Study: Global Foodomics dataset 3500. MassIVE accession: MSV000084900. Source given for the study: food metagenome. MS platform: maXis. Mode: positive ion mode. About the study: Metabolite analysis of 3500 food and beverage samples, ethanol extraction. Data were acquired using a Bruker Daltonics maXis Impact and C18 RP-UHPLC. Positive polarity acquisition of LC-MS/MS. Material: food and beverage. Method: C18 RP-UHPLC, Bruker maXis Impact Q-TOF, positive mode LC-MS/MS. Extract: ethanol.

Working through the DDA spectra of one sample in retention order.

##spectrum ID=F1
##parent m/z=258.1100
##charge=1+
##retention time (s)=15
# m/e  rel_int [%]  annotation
71.0733  2
86.0970  26  C5H12N+ (C3H9O6P lost)
98.9845  16  H4O4P+ (C8H17NO2 lost)
104.1073  62  C5H14NO+ choline
105.1109  2
114.0661  2
125.0000  100  C2H6O4P+ (C6H15NO2 lost)
126.0035  2
146.0821  2
166.0628  21  C5H13NO3P+ (piece *P(=O)([O-])OCC[N+](C)(C)C)
167.0650  1
184.0733  49  C5H15NO4P+ phosphocholine head group
185.0764  2
258.1096  3  C8H21NO6P+ (precursor)
ID: Neutral formula C8H20NO6P ([M+H]+); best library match Glycero-3-phosphocholine, SMILES C[N+](C)(C)CCOP(=O)([O-])OCC(O)CO.

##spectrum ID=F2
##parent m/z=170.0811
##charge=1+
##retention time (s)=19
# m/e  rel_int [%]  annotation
77.0393  2  C6H5+ (C2H7NO3 lost)
79.0547  2  C6H7+ (C2H5NO3 lost)
80.0504  2  C5H6N+ (C3H6O3 lost)
81.0583  2
94.0656  2  C6H8N+ (C2H4O3 lost)
96.0813  2  C6H10N+ (C2H2O3 lost)
106.0656  6  C7H8N+ (CH2O2 + H2O lost)
107.0704  1
123.0677  3
124.0757  8  C7H10NO+ (CH2O2 lost)
134.0601  100  C8H8NO+ (2 H2O lost)
135.0636  11
137.0468  1
152.0707  17  C8H10NO2+ (H2O lost)
153.0737  2
ID: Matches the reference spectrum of pyridoxine. Formula C8H11NO3, ion [M+H]+, structure Cc1ncc(CO)c(CO)c1O.

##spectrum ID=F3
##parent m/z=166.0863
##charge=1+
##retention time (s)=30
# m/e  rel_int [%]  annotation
77.0394  8
79.0548  5  C6H7+ (piece *c1ccccc1)
91.0545  11  C7H7+ benzyl/tropylium
93.0704  8  C7H9+ (piece *Cc1ccccc1)
95.0496  2
102.0469  1
103.0544  99  C8H7+ (CH5NO2 lost)
104.0581  6
105.0449  5
107.0493  2
118.0656  2
119.0733  2
120.0808  100  C8H10N+ phenylalanine immonium
121.0840  9
ID: Neutral formula C9H11NO2 ([M+H]+); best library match Phenylalanine, SMILES NC(Cc1ccccc1)C(=O)O. Stereochemistry is not determined.

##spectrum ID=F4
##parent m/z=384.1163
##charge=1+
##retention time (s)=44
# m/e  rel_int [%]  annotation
90.0565  4
123.0776  3
136.0608  9  C4H10NO4+
137.0947  3
140.0696  4
162.0787  25  C9H10N2O+•
188.0561  11
192.0521  17  C7H6N5O2+ (C7H12O6 lost)
195.1003  7
197.0788  7
206.0680  4  C8H8N5O2+ (C6H10O6 lost)
209.0544  3
209.0796  4
220.1151  11
234.0632  16  C9H8N5O3+ (C5H10O5 lost)
252.0725  100  C9H10N5O4+ (piece *n1cnc2c(NC(CC(=O)O)C(=O)O)ncnc21)
253.0775  3
ID: C14H17N5O8, seen as [M+H]+. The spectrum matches S-N6-succinyladenosine, O=C(O)CC(Nc1ncnc2c1ncn2C1OC(CO)C(O)C1O)C(=O)O (MSI level 2).

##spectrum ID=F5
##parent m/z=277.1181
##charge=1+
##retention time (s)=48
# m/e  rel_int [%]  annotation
79.0539  8  C6H7+ (C8H10N2O4 lost)
83.0614  7  C4H7N2+ (C10H10O4 lost)
103.0546  24  C8H7+ (C6H10N2O4 lost)
107.0497  7  C7H7O+ (C7H10N2O3 lost)
118.0648  8  C8H8N+ (C6H9NO4 lost)
123.0817  12
129.0643  6
131.0510  5
135.0806  6  C9H11O+ (C5H6N2O3 lost)
142.0650  5  C10H8N+ (C4H9NO4 lost)
151.0438  4
158.0978  5
167.0731  6
168.0810  55  C12H10N+ (C2H7NO4 lost)
169.0846  10
185.1073  94  C12H13N2+ (C2H4O4 lost)
186.0889  5
186.1119  17
201.0457  4
231.1128  100  C13H15N2O2+ (CH2O2 lost)
232.1156  19
277.1173  16  C14H17N2O4+ (precursor)
ID: Likely formula C14H16N2O4 ([M+H]+, ion C14H17N2O4+).
Candidates for C14H16N2O4 [M+H]+, with the chance of each: N#CCCC(NC(Cc1ccccc1)C(=O)O)C(=O)O (in silico) 16%; not listed 84%

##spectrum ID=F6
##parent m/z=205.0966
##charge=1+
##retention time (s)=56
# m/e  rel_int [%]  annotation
91.0561  11
97.0626  4
98.9760  4
109.0635  9
115.0544  41  C9H7+ (C2H6N2O2 lost)
116.0588  4
117.0572  21  C8H7N+•
118.0651  100  C8H8N+ (piece *c1c[nH]c2ccccc12)
119.0702  12
130.0664  13
132.0802  32  C9H10N+ (piece *Cc1c[nH]c2ccccc12)
142.0646  23  C10H8N+ (CH5NO2 lost)
143.0729  46  C10H9N+•
144.0807  63  C10H10N+ (CH3NO2 lost)
145.0824  14
146.0602  72  C9H8NO+ (C2H5NO lost)
147.0647  13
159.0919  30  C10H11N2+ tryptophan immonium
163.0352  4
170.0605  16  C11H8NO+ (H2O + NH3 lost)
171.0606  4
188.0703  12  C11H10NO2+ (NH3 lost)
ID: Putatively Tryptophan (C11H12N2O2, [M+H]+): NC(Cc1c[nH]c2ccccc12)C(=O)O

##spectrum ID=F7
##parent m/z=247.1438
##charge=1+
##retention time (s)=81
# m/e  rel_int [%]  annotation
91.0543  1
109.0664  2
115.0543  3
117.0698  4  C9H9+ (C5H10N2O2 lost)
118.0650  56  C8H8N+ (C6H11NO2 lost)
119.0692  5
123.0790  1
142.0652  9  C10H8N+ (C4H11NO2 lost)
143.0727  12  C10H9N+•
144.0808  32  C10H10N+ (C4H9NO2 lost)
145.0827  2
146.0600  100  C9H8NO+ (C5H11NO lost)
147.0635  7
155.0588  1
160.0763  1
170.0591  17
171.0660  1
188.0703  30  C11H10NO2+ (C3H9N lost)
189.0710  3
ID: The ion is C14H19N2O2+.

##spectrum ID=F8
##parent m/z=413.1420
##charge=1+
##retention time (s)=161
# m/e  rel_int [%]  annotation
120.0680  4
123.0780  5
136.0616  100
137.0624  10
139.0077  5
157.0182  7
162.0414  70  C6H4N5O+
197.0752  6
225.1113  9
239.0897  8
281.0979  30  C9H17N2O8+ (C6H4N4 lost)
345.6657  5
ID: Formula C15H20N6O8, ion [M+H]+. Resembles N6-Threonylcarbamoyladenosine (CC(O)C(NC(=O)Nc1ncnc2c1ncn2C1OC(CO)C(O)C1O)C(=O)O) but not peak for peak; possibly an isomer.

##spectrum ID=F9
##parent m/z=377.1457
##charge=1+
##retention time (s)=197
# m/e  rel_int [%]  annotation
99.0447  1  C5H7O2+
172.0871  21  C10H10N3+
173.0902  2
190.0972  1
198.0662  10  C11H8N3O+ (C6H13NO5 lost)
199.0696  1
200.0818  7  C11H10N3O+ (C6H11NO5 lost)
216.0764  8
217.0786  1
243.0877  100
244.0908  13
245.0921  1
359.1352  4  C17H19N4O5+ (H2O lost)
360.1380  1
377.1454  27  C17H21N4O6+ (precursor)
ID: Putatively Riboflavin (C17H20N4O6, [M+H]+): Cc1cc2nc3c(O)nc(=O)nc-3n(CC(O)C(O)C(O)CO)c2cc1C

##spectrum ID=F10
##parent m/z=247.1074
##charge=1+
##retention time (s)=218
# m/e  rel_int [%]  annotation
115.0541  7  C9H7+ (C4H8N2O3 lost)
117.0584  3
118.0656  25  C8H8N+ (piece *c1c[nH]c2ccccc12)
130.0651  42  C9H8N+ indolylmethyl (quinolinium)
131.0681  4
132.0810  52  C9H10N+ (piece *Cc1c[nH]c2ccccc12)
133.0827  4
142.0655  24  C10H8N+ (C3H7NO3 lost)
143.0726  9
144.0804  23  C10H10N+ (C3H5NO3 lost)
146.0601  83  C9H8NO+ (C4H7NO2 lost)
147.0623  6
158.0845  5
159.0918  100  C10H11N2+ tryptophan immonium
160.0942  9
169.0791  3
170.0602  38  C11H8NO+ (C2H7NO2 lost)
171.0618  4
184.0737  3
188.0705  51  C11H10NO2+ (piece *C(Cc1c[nH]c2ccccc12)C(=O)O)
189.0733  5
201.1023  5  C12H13N2O+ (CH2O2 lost)
ID: Putatively N-Acetyltryptophan (C13H14N2O3, [M+H]+): CC(=O)NC(Cc1c[nH]c2ccccc12)C(=O)O

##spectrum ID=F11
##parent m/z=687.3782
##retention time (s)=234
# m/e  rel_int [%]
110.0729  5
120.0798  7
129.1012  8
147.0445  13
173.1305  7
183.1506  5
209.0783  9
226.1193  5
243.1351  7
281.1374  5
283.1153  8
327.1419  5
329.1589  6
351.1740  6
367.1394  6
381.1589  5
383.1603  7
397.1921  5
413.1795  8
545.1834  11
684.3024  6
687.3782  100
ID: No annotation.

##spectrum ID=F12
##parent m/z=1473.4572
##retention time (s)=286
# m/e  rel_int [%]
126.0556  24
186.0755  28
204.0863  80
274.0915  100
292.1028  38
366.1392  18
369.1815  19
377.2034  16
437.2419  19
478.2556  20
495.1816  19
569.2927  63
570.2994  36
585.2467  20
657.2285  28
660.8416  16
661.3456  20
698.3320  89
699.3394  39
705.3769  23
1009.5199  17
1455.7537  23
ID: Not annotated.

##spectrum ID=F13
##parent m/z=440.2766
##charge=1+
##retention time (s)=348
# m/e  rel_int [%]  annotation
86.0970  8  C5H12N+
104.1074  27  C5H14NO+
123.0421  9
123.0828  4
125.0004  13  C2H6O4P+
137.0579  8
139.0727  3
165.0526  4
181.0844  4
184.0731  100  C5H15NO4P+
185.0778  8
193.0833  5
209.0771  4
223.0930  4
237.1109  5
251.1250  7
253.0969  4
255.1188  4
257.2108  8  C15H29O3+ (C5H14NO4P lost)
277.1439  5
422.2658  6  C20H41NO6P+ (H2O lost)
440.2776  13  C20H43NO7P+ (precursor)
ID: Fragments are those of a lysophosphatidylcholine. Mass fits LPC 12:0, C20H42NO7P, as [M+H]+.

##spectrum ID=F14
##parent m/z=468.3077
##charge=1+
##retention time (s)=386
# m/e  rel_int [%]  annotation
86.0965  7  C5H12N+
97.0634  5
104.1066  27  C5H14NO+
123.0411  7
125.0000  7  C2H6O4P+
163.0718  4
166.0633  3
179.0655  3
181.0818  6
184.0730  100  C5H15NO4P+
185.0760  3
193.0827  3
195.1011  3
221.1146  4
223.0927  3
235.1311  3
253.1022  3
258.1105  4
277.1452  3
281.1337  3
285.2440  5  C17H33O3+ (C5H14NO4P lost)
468.3057  11  C22H47NO7P+ (precursor)
ID: [M+H]+ of LPC 14:0, C22H46NO7P (rule-based lipid annotation).

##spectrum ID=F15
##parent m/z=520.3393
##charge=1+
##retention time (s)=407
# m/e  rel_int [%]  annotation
86.0969  5  C5H12N+
104.1071  22  C5H14NO+
105.1109  2
124.9998  7  C2H6O4P+
166.0628  2
184.0732  100  C5H15NO4P+
185.0769  7
258.1106  2
337.2739  3
502.3279  5
503.3310  1
520.3398  14  C26H51NO7P+ (precursor)
ID: LPC 18:2, C26H50NO7P, [M+H]+; lysophosphatidylcholine by its class-specific fragments.

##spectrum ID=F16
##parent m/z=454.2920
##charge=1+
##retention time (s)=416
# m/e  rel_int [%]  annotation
95.0857  6  C7H11+
98.9837  4  H4O4P+
107.0844  5
109.1001  5
123.0425  15
123.0816  6
123.1156  6
137.0551  4
139.0738  6
153.0536  5
155.0095  6
169.0848  5
177.0890  6
193.0836  6
195.0997  5
209.0782  14
237.1077  6
267.1203  13
282.2788  12  C18H36NO+ (C3H9O6P lost)
283.1132  7
313.2730  100
314.2758  19
ID: Level 3: LPE 16:0 | C21H44NO7P | [M+H]+.

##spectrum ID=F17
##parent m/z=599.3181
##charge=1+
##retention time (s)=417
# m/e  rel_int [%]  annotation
83.0865  3
95.0854  2
97.1021  4
98.9838  4
109.1017  3
121.1008  4  C9H13+
123.0409  4
135.1155  2
149.1325  2
155.0108  13  C3H8O5P+
173.0200  3
181.0821  3
193.0835  2
209.0800  3
261.0379  2
265.2526  7  C18H33O+
311.1434  2
329.1545  2
335.0752  2
339.2894  100  C21H39O3+
340.2927  25
341.2955  6
ID: Likely formula C27H51O12P ([M+H]+, ion C27H52O12P+).

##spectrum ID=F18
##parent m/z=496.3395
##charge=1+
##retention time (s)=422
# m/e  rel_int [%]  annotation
86.0969  6  C5H12N+
104.1073  25  C5H14NO+
105.1111  2
124.9995  8  C2H6O4P+
166.0634  2
184.0732  100  C5H15NO4P+
185.0762  7
258.1078  2
313.2725  6
314.2793  1
478.3282  4  C24H49NO6P+ (H2O lost)
496.3392  12  C24H51NO7P+ (precursor)
ID: Level 3: LPC 16:0 | C24H50NO7P | [M+H]+.

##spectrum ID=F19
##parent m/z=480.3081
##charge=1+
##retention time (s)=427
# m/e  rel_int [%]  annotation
95.0855  8  C7H11+
97.1002  6
109.1016  6  C8H13+
121.1028  8
123.0415  14
123.0821  12
137.0575  7
139.1136  5
173.0212  7  C3H10O6P+
177.0881  7
179.1069  7  C11H15O2+
193.0833  8
195.1010  7  C11H15O3+
209.0790  10
237.1111  14
281.1364  5
295.1571  6
308.2946  19  C20H38NO+ (C3H9O6P lost)
309.2952  7
313.2787  6
339.2878  100
340.2938  22
ID: Fragments are those of a lysophosphatidylethanolamine. Mass fits LPE 18:1, C23H46NO7P, as [M+H]+.

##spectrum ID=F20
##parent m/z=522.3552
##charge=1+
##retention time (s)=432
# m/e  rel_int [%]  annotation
86.0973  5  C5H12N+
104.1072  22  C5H14NO+
105.1114  1
124.9999  6  C2H6O4P+
166.0638  2
184.0733  100  C5H15NO4P+
185.0765  6
186.0768  1
258.1102  2
339.2902  3
504.3470  5  C26H51NO6P+ (H2O lost)
505.3471  1
522.3550  13  C26H53NO7P+ (precursor)
ID: Level 3: LPC 18:1 | C26H52NO7P | [M+H]+.

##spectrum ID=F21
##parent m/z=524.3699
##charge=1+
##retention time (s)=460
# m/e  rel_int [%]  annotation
86.0985  3
104.1067  24  C5H14NO+
123.0428  10
123.0820  7
124.9992  5  C2H6O4P+
181.0822  3
184.0735  100  C5H15NO4P+
185.0774  6
195.1007  4
209.0782  7
223.0945  5
235.1306  3
237.1114  4
281.1389  4
283.1166  3
295.1129  4
295.1523  6
323.1450  4
341.3020  4
351.1798  3
506.3626  5  C26H53NO6P+ (H2O lost)
524.3698  18  C26H55NO7P+ (precursor)
ID: Level 3: LPC 18:0 | C26H54NO7P | [M+H]+.

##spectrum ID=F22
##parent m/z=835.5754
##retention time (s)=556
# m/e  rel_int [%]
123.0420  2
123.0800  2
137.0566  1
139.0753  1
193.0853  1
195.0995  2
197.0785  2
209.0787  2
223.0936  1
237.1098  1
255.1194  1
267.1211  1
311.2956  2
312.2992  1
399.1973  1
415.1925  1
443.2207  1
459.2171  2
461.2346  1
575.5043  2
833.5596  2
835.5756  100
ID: No confident match or formula.

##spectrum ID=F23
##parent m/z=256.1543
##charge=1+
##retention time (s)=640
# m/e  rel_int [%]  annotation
91.0541  5  C7H7+ (C6H15NO4 lost)
93.0707  5  C7H9+ (C6H13NO4 lost)
95.0863  25  C7H11+ (C6H11NO4 lost)
97.0653  12  C6H9O+ (C7H13NO3 lost)
98.0607  8  C5H8NO+ (C8H14O3 lost)
105.0718  7
107.0856  10  C8H11+ (C5H11NO4 lost)
109.0658  4  C7H9O+ (C6H13NO3 lost)
109.1016  23  C8H13+ (C5H9NO4 lost)
111.0427  6
111.0815  4  C7H11O+ (C6H11NO3 lost)
119.0863  7  C9H11+ (C4H11NO4 lost)
121.1031  9
122.0730  9
123.0808  20
133.0642  4  C9H9O+ (C4H13NO3 lost)
137.0962  100  C9H13O+ (C4H9NO3 lost)
138.0977  10
139.0752  31  C8H11O2+ (C5H11NO2 lost)
149.0962  4
161.1326  4  C12H17+ (CH5NO4 lost)
179.1060  11  C11H15O2+ (C2H7NO2 lost)
ID: The ion is C13H22NO4+.

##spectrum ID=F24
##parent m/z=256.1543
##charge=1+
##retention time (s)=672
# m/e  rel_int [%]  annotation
95.0858  14  C7H11+ (C6H11NO4 lost)
97.0656  15  C6H9O+ (C7H13NO3 lost)
98.0605  6  C5H8NO+ (C8H14O3 lost)
99.0443  6  C5H7O2+ (C8H15NO2 lost)
107.0850  6  C8H11+ (C5H11NO4 lost)
109.1013  17  C8H13+ (C5H9NO4 lost)
119.0860  9  C9H11+ (C4H11NO4 lost)
121.1004  5  C9H13+ (C4H9NO4 lost)
122.0731  12  C8H10O+•
122.0983  6
123.0793  23
133.1024  5
137.0962  100  C9H13O+ (C4H9NO3 lost)
138.0982  11
139.0755  30  C8H11O2+ (C5H11NO2 lost)
139.1105  4
149.0962  8  C10H13O+ (C3H9NO3 lost)
151.1126  4  C10H15O+ (C3H7NO3 lost)
177.0939  5
179.1054  13
238.1417  5
256.1546  5  C13H22NO4+ (precursor)
ID: The ion is C13H22NO4+.

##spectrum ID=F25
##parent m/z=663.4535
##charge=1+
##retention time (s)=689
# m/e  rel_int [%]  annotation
95.0858  3
97.0642  4
99.0446  3
109.1014  3
123.0420  4
123.0806  6
137.0965  3
255.1202  5
329.1570  4
383.1425  11  C22H24O4P+
387.1990  3
439.2047  34  C26H32O4P+
440.2070  10
495.2660  100  C30H40O4P+ (C12H24 lost)
496.2695  32
497.2708  5
551.3284  55  C34H48O4P+ (C8H16 lost)
552.3325  21
553.3292  4
607.3929  33  C38H56O4P+ (C4H8 lost)
608.3941  13
663.4525  14  C42H64O4P+ (precursor)
ID: [M+H]+, C42H63O4P, CC(C)(C)c1ccc(OP(=O)(Oc2ccc(C(C)(C)C)cc2C(C)(C)C)Oc2ccc(C(C)(C)C)cc2C(C)(C)C)c(C(C)(C)C)c1, Tris(2,4-di-tert-butylphenyl)phosphate [level 2] Stereochemistry is not determined.
